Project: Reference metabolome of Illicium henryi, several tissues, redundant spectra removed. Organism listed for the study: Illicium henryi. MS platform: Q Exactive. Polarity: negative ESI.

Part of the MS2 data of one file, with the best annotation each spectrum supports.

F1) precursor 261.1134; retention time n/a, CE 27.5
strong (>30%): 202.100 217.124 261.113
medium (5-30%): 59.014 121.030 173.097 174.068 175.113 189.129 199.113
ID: Ion formula C15H17O4-; adduct and structure open. Confidence 1.00.
Annotated peaks: 59.014 C2H3O2-; 121.030 C7H5O2-; 173.097 C12H13O-; 174.068 C11H10O2-•; 175.113 C12H15O-; 189.129 C13H17O-; 199.113 C14H15O-; 202.100 C13H14O2-•; 217.124 C14H17O2-; 261.113 C15H17O4- (precursor)

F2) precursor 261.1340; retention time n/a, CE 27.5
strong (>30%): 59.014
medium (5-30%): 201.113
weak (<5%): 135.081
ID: Ion C12H21O6-, likely [M-H]- of C12H22O6; structure open. Confidence 0.93.
Annotated peaks: 59.014 C2H3O2-; 135.081 C9H11O-; 201.113 C10H17O4-

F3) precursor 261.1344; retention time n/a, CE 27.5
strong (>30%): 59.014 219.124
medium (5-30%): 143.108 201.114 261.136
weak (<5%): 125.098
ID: Ion formula C12H21O6-; adduct and structure open. Confidence 1.00.
Annotated peaks: 59.014 C2H3O2-; 143.108 C8H15O2-; 201.114 C10H17O4-; 219.124 C10H19O5-; 261.136 C12H21O6- (precursor)

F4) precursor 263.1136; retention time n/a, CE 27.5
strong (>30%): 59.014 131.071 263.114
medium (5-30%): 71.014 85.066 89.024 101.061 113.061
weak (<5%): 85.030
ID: Ion C11H19O7-, likely [M-H]- of C11H20O7; structure open. Confidence 0.99.
Annotated peaks: 59.014 C2H3O2-; 71.014 C3H3O2-; 85.066 C5H9O-; 89.024 C3H5O3-; 101.061 C5H9O2-; 113.061 C6H9O2-; 131.071 C6H11O3-; 263.114 C11H19O7- (precursor)

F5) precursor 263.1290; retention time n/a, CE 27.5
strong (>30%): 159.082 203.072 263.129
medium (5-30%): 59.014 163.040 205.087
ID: Ion C15H19O4-, likely [M-H]- of C15H20O4; structure open. Confidence 0.98.
Annotated peaks: 59.014 C2H3O2-; 159.082 C11H11O-; 163.040 C9H7O3-; 203.072 C12H11O3-; 205.087 C12H13O3-; 263.129 C15H19O4- (precursor)

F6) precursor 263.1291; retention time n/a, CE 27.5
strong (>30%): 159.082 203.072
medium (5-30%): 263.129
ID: Ion C15H19O4-, likely [M-H]- of C15H20O4; structure open. Confidence 0.99.
Annotated peaks: 159.082 C11H11O-; 203.072 C12H11O3-; 263.129 C15H19O4- (precursor)

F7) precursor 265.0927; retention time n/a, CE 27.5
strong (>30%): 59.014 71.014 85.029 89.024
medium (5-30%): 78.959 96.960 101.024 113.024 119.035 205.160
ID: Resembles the [M-H]- spectrum of 2-methylidene-4-[(2R,3R,4S,5S,6R)-3,4,5-trihydroxy-6-(hydroxymethyl)oxan-2-yl]oxybutanoic acid (C=C(CCOC1OC(CO)C(O)C(O)C1O)C(=O)O, m/z 277.0929); the precursor differs by -C. Formula C10H18O8, [M-H]-. The scaffold is a hypothesis.
Annotated peaks: 59.014 C2H3O2-; 71.014 C3H3O2-; 85.029 C4H5O2-; 89.024 C3H5O3-; 101.024 C4H5O3-; 113.024 C5H5O3-; 119.035 C4H7O4-

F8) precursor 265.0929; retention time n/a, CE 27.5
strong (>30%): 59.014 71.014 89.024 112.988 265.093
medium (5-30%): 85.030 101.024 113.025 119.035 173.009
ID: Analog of 2-methylidene-4-[(2R,3R,4S,5S,6R)-3,4,5-trihydroxy-6-(hydroxymethyl)oxan-2-yl]oxybutanoic acid (C=C(CCOC1OC(CO)C(O)C(O)C1O)C(=O)O); mass difference -12.0000, -C. So [M-H]- of C10H18O8. Treat the relationship as a lead only.
Annotated peaks: 59.014 C2H3O2-; 71.014 C3H3O2-; 85.030 C4H5O2-; 89.024 C3H5O3-; 101.024 C4H5O3-; 113.025 C5H5O3-; 119.035 C4H7O4-; 265.093 C10H17O8- (precursor)
